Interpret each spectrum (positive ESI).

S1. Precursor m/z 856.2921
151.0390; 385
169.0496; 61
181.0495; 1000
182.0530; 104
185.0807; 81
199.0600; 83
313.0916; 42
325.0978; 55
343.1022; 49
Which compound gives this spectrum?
Likely formula C38H46O21 ([M+NH4]+, ion C38H50NO21+). Likely class: Tannins. (p = 0.98). RT = 174 s.
Chance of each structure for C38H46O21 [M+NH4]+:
  COc1cc(C(=O)OCC2OC(Oc3cc(OC)c(OC)c(OC)c3)C(O)C(O)C2O)ccc1OC1OC(COC(=O)c2cc(OC)c(O)c(OC)c2)C(O)C(O)C1O (in silico) (11%)
  none of these (89%)
Fragment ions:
  343.1022: C15H19O9+
  313.0916: C14H17O8+
  199.0600: C9H11O5+
  185.0807: C9H13O4+
  181.0495: C9H9O4+
  169.0496: C8H9O4+
  151.0390: C8H7O3+

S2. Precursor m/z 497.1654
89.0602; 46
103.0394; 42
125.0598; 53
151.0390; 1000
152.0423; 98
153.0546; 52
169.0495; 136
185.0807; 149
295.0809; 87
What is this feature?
The ion is C23H29O12+. Likely class: Tannins. (p = 1.00). RT = 179 s.
Fragment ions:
  295.0809: C14H15O7+
  185.0807: C9H13O4+
  169.0495: C8H9O4+
  153.0546: C8H9O3+
  151.0390: C8H7O3+
  125.0598: C7H9O2+
  103.0394: C4H7O3+
  89.0602: C4H9O2+

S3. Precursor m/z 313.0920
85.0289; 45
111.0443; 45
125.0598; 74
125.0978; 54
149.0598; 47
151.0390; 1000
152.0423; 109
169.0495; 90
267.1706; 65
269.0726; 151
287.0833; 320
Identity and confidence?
The ion is C14H17O8+. (p = 0.98). RT = 190 s.
Fragment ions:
  169.0495: C8H9O4+
  151.0390: C8H7O3+
  149.0598: C9H9O2+
  125.0598: C7H9O2+
  111.0443: C6H7O2+
  85.0289: C4H5O2+

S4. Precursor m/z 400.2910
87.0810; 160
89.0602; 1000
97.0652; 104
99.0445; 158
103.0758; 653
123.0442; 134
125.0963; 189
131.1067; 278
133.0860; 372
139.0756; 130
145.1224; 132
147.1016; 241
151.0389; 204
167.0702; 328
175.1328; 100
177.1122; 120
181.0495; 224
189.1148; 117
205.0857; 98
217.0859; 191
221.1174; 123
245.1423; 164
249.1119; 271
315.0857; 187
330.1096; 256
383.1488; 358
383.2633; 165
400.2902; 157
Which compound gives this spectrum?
Likely formula C18H38O8 ([M+NH4]+, ion C18H42NO8+). Likely class: Organooxygen compounds. (p = 0.91). RT = 194 s.
Fragment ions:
  400.2902: precursor
  383.2633: C18H39O8+ loss of NH3
  189.1148: C12H15NO+•
  177.1122: C8H17O4+
  175.1328: C9H19O3+
  167.0702: C9H11O3+
  151.0389: C8H7O3+
  147.1016: C7H15O3+
  145.1224: C8H17O2+
  139.0756: C8H11O2+
  133.0860: C6H13O3+
  131.1067: C7H15O2+
  123.0442: C7H7O2+
  103.0758: C5H11O2+
  99.0445: C5H7O2+
  97.0652: C6H9O+
  89.0602: C4H9O2+
  87.0810: C5H11O+

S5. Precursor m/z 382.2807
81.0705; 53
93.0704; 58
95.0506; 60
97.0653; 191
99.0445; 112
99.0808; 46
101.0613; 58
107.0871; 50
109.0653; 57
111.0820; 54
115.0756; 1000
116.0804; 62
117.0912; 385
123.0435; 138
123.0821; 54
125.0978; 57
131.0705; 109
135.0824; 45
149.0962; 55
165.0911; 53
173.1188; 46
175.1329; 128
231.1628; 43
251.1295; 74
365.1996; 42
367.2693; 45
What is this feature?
Likely formula C18H36O7 ([M+NH4]+, ion C18H40NO7+). (p = 0.94). RT = 200 s.
Fragment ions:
  175.1329: C9H19O3+
  165.0911: C10H13O2+
  149.0962: C10H13O+
  131.0705: C6H11O3+
  123.0435: C7H7O2+
  117.0912: C6H13O2+
  115.0756: C6H11O2+
  109.0653: C7H9O+
  99.0808: C6H11O+
  99.0445: C5H7O2+
  97.0653: C6H9O+
  93.0704: C7H9+
  81.0705: C6H9+

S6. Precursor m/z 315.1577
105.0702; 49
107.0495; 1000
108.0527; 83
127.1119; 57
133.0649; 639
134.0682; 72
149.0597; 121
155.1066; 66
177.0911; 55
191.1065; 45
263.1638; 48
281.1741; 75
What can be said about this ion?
C19H22O4, [M+H]+: Platyphyllonol or an isomer (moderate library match). O=C(CCc1ccc(O)cc1)CC(O)CCc1ccc(O)cc1. Compound class: Diarylheptanoids. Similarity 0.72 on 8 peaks. RT = 206 s.
Fragment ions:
  133.0649: C9H9O+
  107.0495: C7H7O+
  105.0702: C8H9+

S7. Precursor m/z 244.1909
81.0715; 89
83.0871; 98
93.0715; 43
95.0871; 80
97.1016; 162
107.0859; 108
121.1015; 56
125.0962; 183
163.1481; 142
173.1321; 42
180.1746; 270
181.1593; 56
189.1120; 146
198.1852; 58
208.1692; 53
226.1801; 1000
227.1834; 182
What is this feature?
C13H25NO3, [M+H]+: N-Undecanoylglycine or an isomer (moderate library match). CCCCCCCCCCC(=O)NCC(=O)O Branching and double-bond position are not determined by this spectrum. (Carboxylic acids and derivatives). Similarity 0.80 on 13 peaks. RT = 226 s.
Fragment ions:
  226.1801: C13H24NO2+ loss of H2O
  198.1852: C12H24NO+ loss of CH2O2
  181.1593: C12H21O+ loss of CH5NO2
  180.1746: C12H22N+ loss of CH2O2 + H2O
  173.1321: C13H17+ loss of H9NO3
  163.1481: C12H19+ loss of CH7NO3
  121.1015: C9H13+
  107.0859: C8H11+
  97.1016: C7H13+

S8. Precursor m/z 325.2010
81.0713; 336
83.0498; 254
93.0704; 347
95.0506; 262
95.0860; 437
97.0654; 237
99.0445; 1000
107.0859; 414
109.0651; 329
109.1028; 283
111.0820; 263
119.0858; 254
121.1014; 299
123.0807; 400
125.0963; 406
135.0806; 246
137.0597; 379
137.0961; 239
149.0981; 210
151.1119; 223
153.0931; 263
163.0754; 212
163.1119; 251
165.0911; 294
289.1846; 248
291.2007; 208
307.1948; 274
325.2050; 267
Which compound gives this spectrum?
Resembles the [M+H-H2O]+ spectrum of FA 18:3;O2 (m/z 293.2111); the precursor differs by +O2. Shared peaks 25, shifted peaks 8. That gives C18H29O5+. The link is tentative. RT = 235 s.
Fragment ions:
  325.2050: precursor
  165.0911: C10H13O2+
  163.1119: C11H15O+
  163.0754: C10H11O2+
  151.1119: C10H15O+
  137.0961: C9H13O+
  137.0597: C8H9O2+
  121.1014: C9H13+
  119.0858: C9H11+
  109.0651: C7H9O+
  107.0859: C8H11+
  99.0445: C5H7O2+
  97.0654: C6H9O+
  95.0860: C7H11+
  93.0704: C7H9+
  83.0498: C5H7O+

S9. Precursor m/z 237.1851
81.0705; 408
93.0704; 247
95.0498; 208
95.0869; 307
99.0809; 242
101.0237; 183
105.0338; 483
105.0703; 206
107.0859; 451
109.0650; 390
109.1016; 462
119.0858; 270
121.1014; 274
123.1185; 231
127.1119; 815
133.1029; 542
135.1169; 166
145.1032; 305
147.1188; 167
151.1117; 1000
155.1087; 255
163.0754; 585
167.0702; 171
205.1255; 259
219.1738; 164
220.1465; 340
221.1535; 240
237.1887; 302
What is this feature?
Likely formula C15H24O2 ([M+H]+, ion C15H25O2+). (p = 0.97). RT = 264 s.
Fragment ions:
  221.1535: C14H21O2+ loss of CH4
  219.1738: C15H23O+ loss of H2O
  151.1117: C10H15O+ loss of C5H10O
  135.1169: C10H15+
  127.1119: C8H15O+
  121.1014: C9H13+
  119.0858: C9H11+
  109.1016: C8H13+
  109.0650: C7H9O+
  107.0859: C8H11+
  105.0703: C8H9+
  105.0338: C7H5O+
  99.0809: C6H11O+
  95.0498: C6H7O+
  93.0704: C7H9+
  81.0705: C6H9+

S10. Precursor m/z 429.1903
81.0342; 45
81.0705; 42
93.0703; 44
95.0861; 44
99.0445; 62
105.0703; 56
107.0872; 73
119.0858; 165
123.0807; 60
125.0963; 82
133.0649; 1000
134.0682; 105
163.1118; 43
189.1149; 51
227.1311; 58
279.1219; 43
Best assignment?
The ion is C24H29O7+. (p = 0.93). RT = 266 s.
Fragment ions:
  279.1219: C15H19O5+
  163.1118: C11H15O+
  133.0649: C9H9O+
  119.0858: C9H11+
  105.0703: C8H9+
  99.0445: C5H7O2+
  95.0861: C7H11+
  93.0703: C7H9+
  81.0705: C6H9+
  81.0342: C5H5O+

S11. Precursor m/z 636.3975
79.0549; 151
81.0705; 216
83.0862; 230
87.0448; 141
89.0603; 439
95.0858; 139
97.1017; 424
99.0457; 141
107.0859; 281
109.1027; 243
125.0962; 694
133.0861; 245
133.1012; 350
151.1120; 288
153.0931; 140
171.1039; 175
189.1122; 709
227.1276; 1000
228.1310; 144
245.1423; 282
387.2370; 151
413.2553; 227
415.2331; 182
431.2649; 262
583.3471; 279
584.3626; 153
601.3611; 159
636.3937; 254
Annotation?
The ion is C31H58NO12+. (p = 0.90). RT = 279 s.
Fragment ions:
  636.3937: precursor
  601.3611: C31H53O11+ loss of H2O + NH3
  584.3626: C27H54NO12+ loss of C4H4
  583.3471: C31H51O10+ loss of 2 H2O + NH3
  431.2649: C22H39O8+
  415.2331: C21H35O8+
  413.2553: C22H37O7+
  387.2370: C20H35O7+
  245.1423: C15H19NO2+•
  227.1276: C12H19O4+
  189.1122: C9H17O4+
  171.1039: C12H13N+•
  151.1120: C10H15O+
  133.1012: C10H13+
  133.0861: C6H13O3+
  107.0859: C8H11+
  97.1017: C7H13+
  95.0858: C7H11+
  89.0603: C4H9O2+
  87.0448: C4H7O2+
  83.0862: C6H11+
  81.0705: C6H9+
  79.0549: C6H7+

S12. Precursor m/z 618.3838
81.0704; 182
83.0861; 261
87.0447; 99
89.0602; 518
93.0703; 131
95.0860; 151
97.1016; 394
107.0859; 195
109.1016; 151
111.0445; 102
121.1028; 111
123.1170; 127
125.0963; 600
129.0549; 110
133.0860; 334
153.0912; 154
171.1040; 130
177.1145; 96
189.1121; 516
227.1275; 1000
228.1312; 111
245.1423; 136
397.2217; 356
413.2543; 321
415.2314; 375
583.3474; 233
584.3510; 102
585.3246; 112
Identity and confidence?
Likely formula C31H52O11 ([M+NH4]+, ion C31H56NO11+). (p = 0.95). RT = 306 s.
Fragment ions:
  583.3474: C31H51O10+ loss of H2O + NH3
  413.2543: C22H37O7+
  397.2217: C21H33O7+
  245.1423: C15H19NO2+•
  227.1275: C12H19O4+
  189.1121: C9H17O4+
  171.1040: C12H13N+•
  153.0912: C9H13O2+
  133.0860: C6H13O3+
  129.0549: C6H9O3+
  123.1170: C9H15+
  111.0445: C6H7O2+
  109.1016: C8H13+
  107.0859: C8H11+
  97.1016: C7H13+
  95.0860: C7H11+
  93.0703: C7H9+
  89.0602: C4H9O2+
  87.0447: C4H7O2+
  83.0861: C6H11+
  81.0704: C6H9+

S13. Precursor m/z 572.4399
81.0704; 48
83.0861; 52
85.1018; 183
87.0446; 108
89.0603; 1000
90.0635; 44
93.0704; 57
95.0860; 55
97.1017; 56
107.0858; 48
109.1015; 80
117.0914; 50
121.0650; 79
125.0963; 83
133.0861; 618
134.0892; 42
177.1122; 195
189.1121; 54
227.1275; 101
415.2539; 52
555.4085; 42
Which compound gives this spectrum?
Likely formula C28H58O10 ([M+NH4]+, ion C28H62NO10+). Likely class: Organooxygen compounds. (p = 0.97). RT = 314 s.
Chance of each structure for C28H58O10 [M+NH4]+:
  CCCCCCCCCCOCCOCCOCCOCCOCCOCCOCCOCCOCCO (46%)
  CC(C)CCCCCCCOCCOCCOCCOCCOCCOCCOCCOCCOCCO (5%)
  none of these (49%)
Fragment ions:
  415.2539: C18H39O10+
  227.1275: C12H19O4+
  189.1121: C9H17O4+
  177.1122: C8H17O4+
  133.0861: C6H13O3+
  121.0650: C8H9O+
  117.0914: C6H13O2+
  109.1015: C8H13+
  107.0858: C8H11+
  97.1017: C7H13+
  95.0860: C7H11+
  93.0704: C7H9+
  89.0603: C4H9O2+
  87.0446: C4H7O2+
  85.1018: C6H13+
  83.0861: C6H11+
  81.0704: C6H9+

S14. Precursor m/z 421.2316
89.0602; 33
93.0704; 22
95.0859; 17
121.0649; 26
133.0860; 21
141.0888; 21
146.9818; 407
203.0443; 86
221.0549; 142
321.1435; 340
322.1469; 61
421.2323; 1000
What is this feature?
Likely formula C18H39O7P ([M+Na]+, ion C18H39NaO7P+). Likely class: Organic phosphoric acids and derivatives. (p = 0.97). RT = 320 s.
Chance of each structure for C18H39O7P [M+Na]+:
  Tri(butoxyethyl)phosphate, CCCCOCCOP(=O)(OCCOCCCC)OCCOCCCC (17%)
  none of these (83%)
Fragment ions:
  421.2323: precursor
  321.1435: C12H27NaO6P+
  221.0549: C6H15NaO5P+
  203.0443: C6H13NaO4P+
  146.9818: C2H5NaO4P+
  141.0888: C6H14NaO2+
  133.0860: C6H13O3+
  121.0649: C8H9O+
  95.0859: C7H11+
  93.0704: C7H9+
  89.0602: C4H9O2+

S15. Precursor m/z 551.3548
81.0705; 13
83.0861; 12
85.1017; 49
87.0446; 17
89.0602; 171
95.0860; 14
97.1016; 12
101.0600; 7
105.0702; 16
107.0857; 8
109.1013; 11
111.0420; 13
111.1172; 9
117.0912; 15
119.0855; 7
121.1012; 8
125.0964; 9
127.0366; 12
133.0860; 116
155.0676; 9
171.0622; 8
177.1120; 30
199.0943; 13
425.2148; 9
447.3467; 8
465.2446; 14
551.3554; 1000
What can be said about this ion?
Likely formula C29H52O8 ([M+Na]+, ion C29H52NaO8+). (p = 0.96). RT = 330 s.
Chance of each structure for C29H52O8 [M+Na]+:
  CCCCCCC(C)(C)c1ccc(OCCOCCOCCOCCOCCOCCOCCO)cc1 (36%)
  CCCCCCCCCc1ccc(OCCOCCOCCOCCOCCOCCOCCO)cc1 (5%)
  none of these (59%)
Fragment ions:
  551.3554: precursor
  465.2446: C23H38NaO8+ loss of C6H14
  425.2148: C20H34NaO8+
  199.0943: C8H16NaO4+
  171.0622: C6H12NaO4+
  155.0676: C6H12NaO3+
  127.0366: C4H8NaO3+
  121.1012: C9H13+
  119.0855: C9H11+
  117.0912: C6H13O2+
  111.1172: C8H15+
  111.0420: C4H8NaO2+
  109.1013: C8H13+
  107.0857: C8H11+
  105.0702: C8H9+
  101.0600: C5H9O2+
  97.1016: C7H13+
  95.0860: C7H11+
  87.0446: C4H7O2+
  85.1017: C6H13+
  83.0861: C6H11+
  81.0705: C6H9+

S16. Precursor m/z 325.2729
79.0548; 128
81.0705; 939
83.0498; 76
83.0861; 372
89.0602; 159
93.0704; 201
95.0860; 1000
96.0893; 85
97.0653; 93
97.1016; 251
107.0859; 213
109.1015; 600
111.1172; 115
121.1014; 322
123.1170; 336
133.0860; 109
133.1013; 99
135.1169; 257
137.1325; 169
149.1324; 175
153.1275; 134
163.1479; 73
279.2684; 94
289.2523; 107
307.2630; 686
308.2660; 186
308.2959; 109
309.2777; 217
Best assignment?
The ion is C20H37O3+. (p = 0.96). RT = 337 s.
Fragment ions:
  307.2630: C20H35O2+ loss of H2O
  289.2523: C20H33O+ loss of 2 H2O
  279.2684: C19H35O+ loss of CH2O2
  163.1479: C12H19+
  153.1275: C10H17O+
  149.1324: C11H17+
  137.1325: C10H17+
  135.1169: C10H15+
  133.1013: C10H13+
  123.1170: C9H15+
  121.1014: C9H13+
  111.1172: C8H15+
  109.1015: C8H13+
  107.0859: C8H11+
  97.1016: C7H13+
  97.0653: C6H9O+
  95.0860: C7H11+
  93.0704: C7H9+
  83.0861: C6H11+
  83.0498: C5H7O+
  81.0705: C6H9+
  79.0548: C6H7+

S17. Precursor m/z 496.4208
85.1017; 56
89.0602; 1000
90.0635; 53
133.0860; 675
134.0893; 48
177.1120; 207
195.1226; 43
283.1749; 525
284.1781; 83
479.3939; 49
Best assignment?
Likely formula C26H54O7 ([M+NH4]+, ion C26H58NO7+). Likely class: Organooxygen compounds. (p = 0.91). RT = 345 s.
Chance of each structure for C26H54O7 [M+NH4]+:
  3,6,9,12,15,18-Hexaoxadotriacontan-1-ol, CCCCCCCCCCCCCCOCCOCCOCCOCCOCCOCCO (30%)
  CCCCCCCCCCCCC(C)OCCOCCOCCOCCOCCOCCO (in silico) (7%)
  none of these (63%)
Fragment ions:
  479.3939: C26H55O7+ loss of NH3
  283.1749: C12H27O7+
  195.1226: C8H19O5+
  85.1017: C6H13+

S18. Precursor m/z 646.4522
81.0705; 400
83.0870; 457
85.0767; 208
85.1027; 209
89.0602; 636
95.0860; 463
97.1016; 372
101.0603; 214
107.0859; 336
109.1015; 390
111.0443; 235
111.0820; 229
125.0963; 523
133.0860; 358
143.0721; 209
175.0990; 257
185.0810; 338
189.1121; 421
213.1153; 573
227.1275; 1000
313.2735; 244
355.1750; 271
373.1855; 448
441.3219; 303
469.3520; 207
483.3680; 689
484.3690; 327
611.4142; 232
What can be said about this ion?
The ion is C34H64NO10+. Likely class: Glycerolipids. (p = 0.92). RT = 350 s.
Fragment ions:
  611.4142: C34H59O9+ loss of H2O + NH3
  483.3680: C28H51O6+
  469.3520: C27H49O6+
  441.3219: C25H45O6+
  373.1855: C18H29O8+
  355.1750: C18H27O7+
  313.2735: C19H37O3+
  227.1275: C12H19O4+
  213.1153: C14H15NO+•
  189.1121: C9H17O4+
  185.0810: C9H13O4+
  175.0990: C11H13NO+•
  111.0443: C6H7O2+
  109.1015: C8H13+
  107.0859: C8H11+
  101.0603: C5H9O2+
  97.1016: C7H13+
  95.0860: C7H11+
  81.0705: C6H9+

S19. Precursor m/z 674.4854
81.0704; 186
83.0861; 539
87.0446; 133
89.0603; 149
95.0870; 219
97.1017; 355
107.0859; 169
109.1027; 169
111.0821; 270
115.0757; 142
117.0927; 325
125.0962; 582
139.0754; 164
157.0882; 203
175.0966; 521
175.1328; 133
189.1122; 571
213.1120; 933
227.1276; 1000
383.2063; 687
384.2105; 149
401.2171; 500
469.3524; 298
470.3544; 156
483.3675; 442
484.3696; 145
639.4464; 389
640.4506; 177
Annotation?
The ion is C36H68NO10+. Likely class: Glycerolipids. (p = 1.00). RT = 355 s.
Fragment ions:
  639.4464: C36H63O9+ loss of H2O + NH3
  483.3675: C28H51O6+
  469.3524: C27H49O6+
  401.2171: C20H33O8+
  227.1276: C12H19O4+
  213.1120: C11H17O4+
  189.1122: C9H17O4+
  175.1328: C9H19O3+
  175.0966: C8H15O4+
  157.0882: C11H11N+•
  139.0754: C8H11O2+
  115.0757: C6H11O2+
  107.0859: C8H11+
  97.1017: C7H13+
  87.0446: C4H7O2+
  83.0861: C6H11+
  81.0704: C6H9+

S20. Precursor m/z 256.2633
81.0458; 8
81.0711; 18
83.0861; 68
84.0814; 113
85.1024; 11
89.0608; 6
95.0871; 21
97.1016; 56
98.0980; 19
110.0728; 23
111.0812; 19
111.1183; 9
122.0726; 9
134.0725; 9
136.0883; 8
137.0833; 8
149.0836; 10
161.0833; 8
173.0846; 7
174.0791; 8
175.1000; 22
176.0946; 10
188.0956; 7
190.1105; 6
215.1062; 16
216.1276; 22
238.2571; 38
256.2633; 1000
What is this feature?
The ion is C16H34NO+. (p = 0.95). RT = 356 s.
Fragment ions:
  256.2633: precursor
  111.0812: C7H11O+
  97.1016: C7H13+
  84.0814: C5H10N+
  83.0861: C6H11+

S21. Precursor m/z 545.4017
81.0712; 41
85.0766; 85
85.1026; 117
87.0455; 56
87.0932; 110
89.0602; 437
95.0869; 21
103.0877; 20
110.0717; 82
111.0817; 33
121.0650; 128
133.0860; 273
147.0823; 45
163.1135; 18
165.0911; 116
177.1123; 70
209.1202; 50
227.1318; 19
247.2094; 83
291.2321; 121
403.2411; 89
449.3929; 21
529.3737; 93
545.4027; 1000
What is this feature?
Likely formula C28H58O8 ([M+Na]+, ion C28H58NaO8+). Likely class: Organooxygen compounds. Another ion of the same compound would help confirm this. (p = 0.90). RT = 365 s.
Fragment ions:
  545.4027: precursor
  529.3737: C27H54NaO8+ loss of CH4
  291.2321: C19H31O2+
  165.0911: C10H13O2+
  121.0650: C8H9O+

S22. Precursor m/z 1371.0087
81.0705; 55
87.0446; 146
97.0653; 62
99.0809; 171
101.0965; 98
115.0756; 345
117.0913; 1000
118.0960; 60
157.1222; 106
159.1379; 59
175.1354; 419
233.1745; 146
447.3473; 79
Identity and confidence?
The ion is C69H144NO24+. (p = 0.93). RT = 367 s.
Fragment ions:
  447.3473: C28H47O4+
  233.1745: C12H25O4+
  175.1354: C12H17N+•
  159.1379: C9H19O2+
  157.1222: C9H17O2+
  117.0913: C6H13O2+
  115.0756: C6H11O2+
  101.0965: C6H13O+
  99.0809: C6H11O+
  97.0653: C6H9O+
  87.0446: C4H7O2+
  81.0705: C6H9+

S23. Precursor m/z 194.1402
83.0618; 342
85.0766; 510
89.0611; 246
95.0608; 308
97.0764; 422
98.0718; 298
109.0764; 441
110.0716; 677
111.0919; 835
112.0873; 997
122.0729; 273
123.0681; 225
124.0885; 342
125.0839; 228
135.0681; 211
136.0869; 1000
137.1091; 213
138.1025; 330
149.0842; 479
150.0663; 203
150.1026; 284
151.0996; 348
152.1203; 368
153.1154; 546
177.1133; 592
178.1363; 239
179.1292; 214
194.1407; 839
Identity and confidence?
The ion is C9H16N5+. (p = 0.99). RT = 402 s.
Fragment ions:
  194.1407: precursor
  150.1026: C8H12N3+ loss of CH4N2
  138.1025: C7H12N3+ loss of C2H4N2
  136.0869: C7H10N3+ loss of C2H6N2
  112.0873: C5H10N3+ loss of C4H6N2
  111.0919: C6H11N2+ loss of C3H5N3
  110.0716: C5H8N3+ loss of C4H8N2
  109.0764: C6H9N2+ loss of C3H7N3
  98.0718: C4H8N3+ loss of C5H8N2
  97.0764: C5H9N2+ loss of C4H7N3
  95.0608: C5H7N2+ loss of C4H9N3
  85.0766: C4H9N2+

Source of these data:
Source given for the study: environmental samples
MS platform: Q Exactive
Study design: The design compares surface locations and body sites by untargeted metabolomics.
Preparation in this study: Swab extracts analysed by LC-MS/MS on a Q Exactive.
Run details: area: Driver; material: car surface swab
Title: MS Human habitat Group 3
MassIVE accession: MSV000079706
